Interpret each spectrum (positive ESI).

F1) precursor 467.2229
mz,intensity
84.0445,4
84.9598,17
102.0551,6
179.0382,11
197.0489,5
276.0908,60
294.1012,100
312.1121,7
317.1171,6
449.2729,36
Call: No confident match or formula. Eluted at 7.9 min.

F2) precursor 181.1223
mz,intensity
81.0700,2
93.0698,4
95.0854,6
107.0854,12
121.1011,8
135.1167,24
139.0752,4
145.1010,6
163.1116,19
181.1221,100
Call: C11H16O2, seen as [M+H]+. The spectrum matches Dihydroactinidiolide, CC1(C)CCCC2(C)OC(=O)C=C12 (MSI level 2). Belongs to Organoheterocyclic compounds / Benzofurans. Eluted at 7.9 min.
Assigned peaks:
  181.1221 C11H17O2+ (precursor)
  163.1116 C11H15O+
  145.1010 C11H13+
  139.0752 C8H11O2+
  135.1167 C10H15+
  121.1011 C9H13+
  107.0854 C8H11+
  95.0854 C7H11+
  93.0698 C7H9+
  81.0700 C6H9+

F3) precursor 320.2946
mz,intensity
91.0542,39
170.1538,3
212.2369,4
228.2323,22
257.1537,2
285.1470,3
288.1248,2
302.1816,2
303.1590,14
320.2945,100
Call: Ion formula C21H38NO+; adduct and structure open. Class: Benzene and substituted derivatives. Eluted at 7.9 min.
Structure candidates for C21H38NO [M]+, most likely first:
  benzyl-(2-hydroxydodecyl)-dimethylazanium, CCCCCCCCCCC(O)C[N+](C)(C)Cc1ccccc1: 0.18
  benzyl-(12-hydroxydodecyl)-dimethylazanium, C[N+](C)(CCCCCCCCCCCCO)Cc1ccccc1: 0.12
  benzyl-(11-hydroxydodecyl)-dimethylazanium, CC(O)CCCCCCCCCC[N+](C)(C)Cc1ccccc1: 0.05
  something else: 0.65
Assigned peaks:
  320.2945 C21H38NO+ (precursor)
  228.2323 C14H30NO+
  212.2369 C14H30N+
  170.1538 C10H20NO+
  91.0542 C7H7+

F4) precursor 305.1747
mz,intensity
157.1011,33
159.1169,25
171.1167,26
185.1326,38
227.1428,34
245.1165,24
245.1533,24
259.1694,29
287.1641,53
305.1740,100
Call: Ion formula C18H25O4+; adduct and structure open. Eluted at 8.0 min.
Assigned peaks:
  305.1740 C18H25O4+ (precursor)
  287.1641 C18H23O3+
  259.1694 C17H23O2+
  245.1533 C16H21O2+
  245.1165 C15H17O3+
  227.1428 C16H19O+
  185.1326 C14H17+
  171.1167 C13H15+
  159.1169 C12H15+
  157.1011 C12H13+

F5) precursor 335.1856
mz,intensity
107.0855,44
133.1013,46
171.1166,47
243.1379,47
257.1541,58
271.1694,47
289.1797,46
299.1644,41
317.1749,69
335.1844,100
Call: Ion formula C19H27O5+; adduct and structure open. Eluted at 8.0 min.
Assigned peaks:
  335.1844 C19H27O5+ (precursor)
  317.1749 C19H25O4+
  299.1644 C19H23O3+
  289.1797 C18H25O3+
  271.1694 C18H23O2+
  257.1541 C17H21O2+
  243.1379 C16H19O2+
  171.1166 C13H15+
  133.1013 C10H13+
  107.0855 C8H11+

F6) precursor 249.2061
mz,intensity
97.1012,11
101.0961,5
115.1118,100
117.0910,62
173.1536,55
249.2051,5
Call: Ion formula C13H29O4+; adduct and structure open. Class: Organooxygen compounds. Eluted at 8.1 min.
Assigned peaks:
  249.2051 C13H29O4+ (precursor)
  173.1536 C10H21O2+
  117.0910 C6H13O2+
  115.1118 C7H15O+
  101.0961 C6H13O+
  97.1012 C7H13+

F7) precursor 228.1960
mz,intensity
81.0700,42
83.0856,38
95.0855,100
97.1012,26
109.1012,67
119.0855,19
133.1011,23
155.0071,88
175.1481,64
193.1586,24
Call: Ion formula C13H26NO2+; adduct and structure open. Class: Fatty Acyls. Eluted at 8.1 min.
Assigned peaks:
  193.1586 C13H21O+
  175.1481 C13H19+
  133.1011 C10H13+
  119.0855 C9H11+
  109.1012 C8H13+
  97.1012 C7H13+
  95.0855 C7H11+
  83.0856 C6H11+
  81.0700 C6H9+

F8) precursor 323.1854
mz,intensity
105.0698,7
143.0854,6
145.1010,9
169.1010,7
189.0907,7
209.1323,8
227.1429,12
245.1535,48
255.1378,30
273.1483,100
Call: Ion formula C18H27O5+; adduct and structure open. Eluted at 8.1 min.
Assigned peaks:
  273.1483 C17H21O3+
  255.1378 C17H19O2+
  245.1535 C16H21O2+
  227.1429 C16H19O+
  209.1323 C16H17+
  189.0907 C12H13O2+
  169.1010 C13H13+
  145.1010 C11H13+
  143.0854 C11H11+
  105.0698 C8H9+

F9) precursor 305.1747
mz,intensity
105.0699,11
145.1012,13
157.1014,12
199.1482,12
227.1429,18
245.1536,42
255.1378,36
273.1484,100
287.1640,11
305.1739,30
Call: Ion formula C18H25O4+; adduct and structure open. Eluted at 8.1 min.
Assigned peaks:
  305.1739 C18H25O4+ (precursor)
  287.1640 C18H23O3+
  273.1484 C17H21O3+
  255.1378 C17H19O2+
  245.1536 C16H21O2+
  227.1429 C16H19O+
  199.1482 C15H19+
  157.1014 C12H13+
  145.1012 C11H13+
  105.0699 C8H9+

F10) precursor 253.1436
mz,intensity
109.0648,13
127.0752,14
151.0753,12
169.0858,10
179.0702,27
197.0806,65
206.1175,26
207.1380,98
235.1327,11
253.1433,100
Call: Ion C14H21O4+, likely [M+H]+ of C14H20O4; structure open. Eluted at 8.2 min.
Assigned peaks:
  253.1433 C14H21O4+ (precursor)
  235.1327 C14H19O3+
  207.1380 C13H19O2+
  197.0806 C10H13O4+
  179.0702 C10H11O3+
  169.0858 C9H13O3+
  151.0753 C9H11O2+
  127.0752 C7H11O2+
  109.0648 C7H9O+

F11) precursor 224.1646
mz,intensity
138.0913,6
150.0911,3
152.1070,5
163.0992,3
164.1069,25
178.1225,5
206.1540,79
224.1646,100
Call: Ion C13H22NO2+, likely [M+H]+ of C13H21NO2; structure open. Eluted at 8.3 min.
Assigned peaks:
  224.1646 C13H22NO2+ (precursor)
  206.1540 C13H20NO+
  178.1225 C11H16NO+
  164.1069 C10H14NO+
  152.1070 C9H14NO+
  150.0911 C9H12NO+
  138.0913 C8H12NO+

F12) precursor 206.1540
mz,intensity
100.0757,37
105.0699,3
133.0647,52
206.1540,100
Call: Ion C13H20NO+, likely [M+H]+ of C13H19NO; structure open. Class: Benzene and substituted derivatives. Eluted at 8.3 min.
Assigned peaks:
  206.1540 C13H20NO+ (precursor)
  133.0647 C9H9O+
  105.0699 C8H9+
  100.0757 C5H10NO+

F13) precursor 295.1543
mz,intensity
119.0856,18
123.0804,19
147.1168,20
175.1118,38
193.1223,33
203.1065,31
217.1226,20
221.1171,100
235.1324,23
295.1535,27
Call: Ion formula C16H23O5+; adduct and structure open. Eluted at 8.3 min.
Assigned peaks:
  295.1535 C16H23O5+ (precursor)
  235.1324 C14H19O3+
  221.1171 C13H17O3+
  217.1226 C14H17O2+
  203.1065 C13H15O2+
  193.1223 C12H17O2+
  175.1118 C12H15O+
  147.1168 C11H15+
  123.0804 C8H11O+
  119.0856 C9H11+

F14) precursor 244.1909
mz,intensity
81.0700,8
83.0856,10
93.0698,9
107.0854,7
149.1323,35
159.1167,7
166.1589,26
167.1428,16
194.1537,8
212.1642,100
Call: Ion C13H26NO3+, likely [M+H]+ of C13H25NO3; structure open. Class: Fatty Acyls. Eluted at 8.3 min.
Assigned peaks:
  212.1642 C12H22NO2+
  194.1537 C12H20NO+
  167.1428 C11H19O+
  166.1589 C11H20N+
  159.1167 C12H15+
  149.1323 C11H17+
  107.0854 C8H11+
  93.0698 C7H9+
  83.0856 C6H11+
  81.0700 C6H9+

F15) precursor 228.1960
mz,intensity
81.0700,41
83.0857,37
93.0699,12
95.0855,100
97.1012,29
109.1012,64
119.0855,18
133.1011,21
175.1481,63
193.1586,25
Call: Ion formula C13H26NO2+; adduct and structure open. Class: Fatty Acyls. Eluted at 8.3 min.
Assigned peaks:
  193.1586 C13H21O+
  175.1481 C13H19+
  133.1011 C10H13+
  119.0855 C9H11+
  109.1012 C8H13+
  97.1012 C7H13+
  95.0855 C7H11+
  93.0699 C7H9+
  83.0857 C6H11+
  81.0700 C6H9+

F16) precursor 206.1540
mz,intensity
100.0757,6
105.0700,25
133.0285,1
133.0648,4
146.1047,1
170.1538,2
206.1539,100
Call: Ion C13H20NO+, likely [M+H]+ of C13H19NO; structure open. Eluted at 8.4 min.
Assigned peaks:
  206.1539 C13H20NO+ (precursor)
  133.0648 C9H9O+
  105.0700 C8H9+
  100.0757 C5H10NO+

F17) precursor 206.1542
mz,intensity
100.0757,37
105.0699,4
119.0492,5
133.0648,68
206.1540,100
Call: Ion C13H20NO+, likely [M+H]+ of C13H19NO; structure open. Class: Benzene and substituted derivatives. Eluted at 8.5 min.
Assigned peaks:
  206.1540 C13H20NO+ (precursor)
  133.0648 C9H9O+
  119.0492 C8H7O+
  105.0699 C8H9+
  100.0757 C5H10NO+

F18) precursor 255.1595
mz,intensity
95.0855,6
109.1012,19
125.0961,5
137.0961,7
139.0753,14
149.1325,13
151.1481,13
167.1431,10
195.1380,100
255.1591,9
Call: Ion formula C14H23O4+; adduct and structure open. Eluted at 8.5 min.
Assigned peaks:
  255.1591 C14H23O4+ (precursor)
  195.1380 C12H19O2+
  167.1431 C11H19O+
  151.1481 C11H19+
  149.1325 C11H17+
  139.0753 C8H11O2+
  137.0961 C9H13O+
  125.0961 C8H13O+
  109.1012 C8H13+
  95.0855 C7H11+

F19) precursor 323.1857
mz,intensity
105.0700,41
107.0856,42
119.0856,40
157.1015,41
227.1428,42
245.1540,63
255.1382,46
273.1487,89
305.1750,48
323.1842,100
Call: Ion C18H27O5+, likely [M+H]+ of C18H26O5; structure open. Eluted at 8.5 min.
Assigned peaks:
  323.1842 C18H27O5+ (precursor)
  305.1750 C18H25O4+
  273.1487 C17H21O3+
  255.1382 C17H19O2+
  245.1540 C16H21O2+
  227.1428 C16H19O+
  157.1015 C12H13+
  119.0856 C9H11+
  107.0856 C8H11+
  105.0700 C8H9+

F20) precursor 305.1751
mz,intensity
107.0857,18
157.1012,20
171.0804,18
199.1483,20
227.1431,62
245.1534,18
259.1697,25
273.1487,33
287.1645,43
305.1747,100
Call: Ion formula C18H25O4+; adduct and structure open. May be an in-source fragment of F19. Eluted at 8.5 min.
Assigned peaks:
  305.1747 C18H25O4+ (precursor)
  287.1645 C18H23O3+
  273.1487 C17H21O3+
  259.1697 C17H23O2+
  245.1534 C16H21O2+
  227.1431 C16H19O+
  199.1483 C15H19+
  171.0804 C12H11O+
  157.1012 C12H13+
  107.0857 C8H11+

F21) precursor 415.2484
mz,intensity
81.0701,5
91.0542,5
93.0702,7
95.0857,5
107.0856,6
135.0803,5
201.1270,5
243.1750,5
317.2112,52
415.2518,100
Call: Not annotated. Eluted at 8.5 min.

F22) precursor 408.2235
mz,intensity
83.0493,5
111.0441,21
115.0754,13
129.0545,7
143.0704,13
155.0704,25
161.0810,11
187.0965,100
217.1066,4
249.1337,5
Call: Ion C18H34NO9+, likely [M+NH4]+ of C18H30O9; structure open. Class: Carboxylic acids and derivatives. Eluted at 8.5 min.
Structure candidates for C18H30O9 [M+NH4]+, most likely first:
  COC(=O)CCCCC(=O)OCCOCCOC(=O)CCCCC(=O)OC (in silico): 0.16
  CCCC(C(=O)OC)C(=O)OCCOCCOC(=O)C(CCC)C(=O)OC: 0.05
  COC(=O)C(C(=O)OCCOCCOC(=O)C(C(=O)OC)C(C)C)C(C)C: 0.05
  something else: 0.74
Assigned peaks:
  249.1337 C11H21O6+
  217.1066 C10H17O5+
  187.0965 C9H15O4+
  161.0810 C7H13O4+
  155.0704 C8H11O3+
  143.0704 C7H11O3+
  129.0545 C6H9O3+
  115.0754 C6H11O2+
  111.0441 C6H7O2+
  83.0493 C5H7O+

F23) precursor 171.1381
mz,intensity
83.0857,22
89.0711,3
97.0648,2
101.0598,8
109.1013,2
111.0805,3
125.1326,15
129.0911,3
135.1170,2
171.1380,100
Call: Ion C10H19O2+, likely [M+H]+ of C10H18O2; structure open. Class: Lactones. Eluted at 8.6 min.
Assigned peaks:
  171.1380 C10H19O2+ (precursor)
  135.1170 C10H15+
  129.0911 C7H13O2+
  125.1326 C9H17+
  111.0805 C7H11O+
  109.1013 C8H13+
  101.0598 C5H9O2+
  97.0648 C6H9O+
  83.0857 C6H11+

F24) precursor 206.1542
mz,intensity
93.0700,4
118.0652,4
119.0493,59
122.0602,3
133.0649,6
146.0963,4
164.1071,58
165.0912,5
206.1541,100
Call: Ion C13H20NO+, likely [M+H]+ of C13H19NO; structure open. Class: Benzene and substituted derivatives. Eluted at 8.7 min.
Assigned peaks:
  206.1541 C13H20NO+ (precursor)
  164.1071 C10H14NO+
  146.0963 C10H12N+
  133.0649 C9H9O+
  122.0602 C7H8NO+
  119.0493 C8H7O+
  118.0652 C8H8N+
  93.0700 C7H9+

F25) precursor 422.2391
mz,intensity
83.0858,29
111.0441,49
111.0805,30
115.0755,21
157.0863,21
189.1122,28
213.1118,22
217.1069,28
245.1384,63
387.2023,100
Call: Ion C19H36NO9+, likely [M+NH4]+ of C19H32O9; structure open. Eluted at 8.7 min.
Assigned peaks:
  387.2023 C19H31O8+
  245.1384 C12H21O5+
  217.1069 C10H17O5+
  213.1118 C11H17O4+
  189.1122 C9H17O4+
  157.0863 C8H13O3+
  115.0755 C6H11O2+
  111.0805 C7H11O+
  111.0441 C6H7O2+
  83.0858 C6H11+

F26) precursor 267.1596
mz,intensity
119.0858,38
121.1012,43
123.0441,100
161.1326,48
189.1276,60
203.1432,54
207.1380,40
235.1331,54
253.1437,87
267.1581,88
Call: Ion formula C15H23O4+; adduct and structure open. Eluted at 8.7 min.
Assigned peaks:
  267.1581 C15H23O4+ (precursor)
  253.1437 C14H21O4+
  235.1331 C14H19O3+
  207.1380 C13H19O2+
  203.1432 C14H19O+
  189.1276 C13H17O+
  161.1326 C12H17+
  123.0441 C7H7O2+
  121.1012 C9H13+
  119.0858 C9H11+

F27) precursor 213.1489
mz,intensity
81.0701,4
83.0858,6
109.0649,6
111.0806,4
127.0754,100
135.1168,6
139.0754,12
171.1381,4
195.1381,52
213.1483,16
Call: Ion formula C12H21O3+; adduct and structure open. Eluted at 8.7 min.
Assigned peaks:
  213.1483 C12H21O3+ (precursor)
  195.1381 C12H19O2+
  171.1381 C10H19O2+
  139.0754 C8H11O2+
  135.1168 C10H15+
  127.0754 C7H11O2+
  111.0806 C7H11O+
  109.0649 C7H9O+
  83.0858 C6H11+
  81.0701 C6H9+

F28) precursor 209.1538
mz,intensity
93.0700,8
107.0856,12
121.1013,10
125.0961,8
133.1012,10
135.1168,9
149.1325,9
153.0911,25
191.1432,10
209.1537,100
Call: Ion formula C13H21O2+; adduct and structure open. Eluted at 8.8 min.
Assigned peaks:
  209.1537 C13H21O2+ (precursor)
  191.1432 C13H19O+
  153.0911 C9H13O2+
  149.1325 C11H17+
  135.1168 C10H15+
  133.1012 C10H13+
  125.0961 C8H13O+
  121.1013 C9H13+
  107.0856 C8H11+
  93.0700 C7H9+

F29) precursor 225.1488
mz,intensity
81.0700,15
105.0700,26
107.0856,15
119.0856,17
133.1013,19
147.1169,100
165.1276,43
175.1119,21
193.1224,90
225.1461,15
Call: Ion formula C13H21O3+; adduct and structure open. Eluted at 8.8 min.
Structure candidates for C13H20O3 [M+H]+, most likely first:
  Methyl jasmonate, CCC=CCC1C(=O)CCC1CC(=O)OC: 0.19
  something else: 0.81
Assigned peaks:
  225.1461 C13H21O3+ (precursor)
  193.1224 C12H17O2+
  175.1119 C12H15O+
  165.1276 C11H17O+
  147.1169 C11H15+
  133.1013 C10H13+
  119.0856 C9H11+
  107.0856 C8H11+
  105.0700 C8H9+
  81.0700 C6H9+

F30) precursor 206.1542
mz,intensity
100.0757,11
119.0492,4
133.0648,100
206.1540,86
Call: Ion C13H20NO+, likely [M+H]+ of C13H19NO; structure open. Class: Benzene and substituted derivatives. Eluted at 8.8 min.
Assigned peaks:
  206.1540 C13H20NO+ (precursor)
  133.0648 C9H9O+
  119.0492 C8H7O+
  100.0757 C5H10NO+

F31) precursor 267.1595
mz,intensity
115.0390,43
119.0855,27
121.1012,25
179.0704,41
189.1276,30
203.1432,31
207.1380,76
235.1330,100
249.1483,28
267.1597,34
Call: Ion formula C15H23O4+; adduct and structure open. Eluted at 8.9 min.
Assigned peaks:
  267.1597 C15H23O4+ (precursor)
  249.1483 C15H21O3+
  235.1330 C14H19O3+
  207.1380 C13H19O2+
  203.1432 C14H19O+
  189.1276 C13H17O+
  179.0704 C10H11O3+
  121.1012 C9H13+
  119.0855 C9H11+
  115.0390 C5H7O3+

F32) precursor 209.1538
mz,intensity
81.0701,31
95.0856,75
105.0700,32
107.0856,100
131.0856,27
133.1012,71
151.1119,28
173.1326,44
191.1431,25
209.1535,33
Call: Ion formula C13H21O2+; adduct and structure open. Eluted at 8.9 min.
Assigned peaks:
  209.1535 C13H21O2+ (precursor)
  191.1431 C13H19O+
  173.1326 C13H17+
  151.1119 C10H15O+
  133.1012 C10H13+
  131.0856 C10H11+
  107.0856 C8H11+
  105.0700 C8H9+
  95.0856 C7H11+
  81.0701 C6H9+

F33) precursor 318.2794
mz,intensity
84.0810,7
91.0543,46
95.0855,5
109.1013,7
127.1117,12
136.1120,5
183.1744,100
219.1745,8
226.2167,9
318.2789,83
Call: Ion formula C21H36NO+; adduct and structure open. Class: Benzene and substituted derivatives. Eluted at 8.9 min.
Assigned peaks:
  318.2789 C21H36NO+ (precursor)
  226.2167 C14H28NO+
  219.1745 C15H23O+
  183.1744 C12H23O+
  136.1120 C9H14N+
  127.1117 C8H15O+
  109.1013 C8H13+
  95.0855 C7H11+
  91.0543 C7H7+
  84.0810 C5H10N+

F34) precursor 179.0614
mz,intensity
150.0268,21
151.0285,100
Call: Unassigned. Eluted at 9.0 min.

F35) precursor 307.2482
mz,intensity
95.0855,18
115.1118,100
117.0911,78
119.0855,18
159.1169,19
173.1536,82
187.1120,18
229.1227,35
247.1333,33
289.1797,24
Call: Ion C16H35O5+, likely [M+H]+ of C16H34O5; structure open. Eluted at 9.0 min.
Structure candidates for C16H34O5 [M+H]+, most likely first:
  CCCCOCC(C)OCC(C)OCC(C)OCC(C)O: 0.09
  2-[2-[2-(2-butoxypropoxy)propoxy]propoxy]propan-1-ol, CCCCOC(C)COC(C)COC(C)COC(C)CO: 0.04
  something else: 0.87
Assigned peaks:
  173.1536 C10H21O2+
  159.1169 C12H15+
  119.0855 C9H11+
  117.0911 C6H13O2+
  115.1118 C7H15O+
  95.0855 C7H11+

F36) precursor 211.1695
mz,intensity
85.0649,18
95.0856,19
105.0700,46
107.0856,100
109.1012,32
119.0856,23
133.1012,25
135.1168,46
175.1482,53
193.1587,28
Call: Ion C13H23O2+, likely [M+H]+ of C13H22O2; structure open. Eluted at 9.1 min.
Assigned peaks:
  193.1587 C13H21O+
  175.1482 C13H19+
  135.1168 C10H15+
  133.1012 C10H13+
  109.1012 C8H13+
  107.0856 C8H11+
  105.0700 C8H9+
  95.0856 C7H11+
  85.0649 C5H9O+

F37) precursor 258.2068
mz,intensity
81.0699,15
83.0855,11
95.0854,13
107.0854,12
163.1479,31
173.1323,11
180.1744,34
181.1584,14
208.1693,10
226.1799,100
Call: Ion C14H28NO3+, likely [M+H]+ of C14H27NO3; structure open. Class: Fatty Acyls. Eluted at 9.1 min.
Structure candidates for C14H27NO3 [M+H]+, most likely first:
  COC(=O)CCCCCCCCCCCC(N)=O (in silico): 0.09
  14-amino-14-oxotetradecanoic acid, NC(=O)CCCCCCCCCCCCC(=O)O (in silico): 0.03
  something else: 0.88
Assigned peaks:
  226.1799 C13H24NO2+
  208.1693 C13H22NO+
  181.1584 C12H21O+
  180.1744 C12H22N+
  173.1323 C13H17+
  163.1479 C12H19+
  107.0854 C8H11+
  95.0854 C7H11+
  83.0855 C6H11+
  81.0699 C6H9+

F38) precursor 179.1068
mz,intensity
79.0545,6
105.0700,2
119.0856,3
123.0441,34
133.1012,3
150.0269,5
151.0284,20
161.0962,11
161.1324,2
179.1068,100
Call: Ion C11H15O2+, likely [M+H]+ of C11H14O2; structure open. Eluted at 9.1 min.
Assigned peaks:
  179.1068 C11H15O2+ (precursor)
  161.0962 C11H13O+
  133.1012 C10H13+
  123.0441 C7H7O2+
  119.0856 C9H11+
  105.0700 C8H9+
  79.0545 C6H7+

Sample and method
Source given for the study: environmental samples
Mass spectrometer: Q Exactive
Preparation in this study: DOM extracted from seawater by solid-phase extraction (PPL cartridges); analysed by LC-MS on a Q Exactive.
Sample: extract: solid-phase extraction (PPL); setting: coral reef; method: Q Exactive LC-MS; material: coral reef seawater dissolved organic matter
Data set: DOM - Curacao Coral Reef
Tags: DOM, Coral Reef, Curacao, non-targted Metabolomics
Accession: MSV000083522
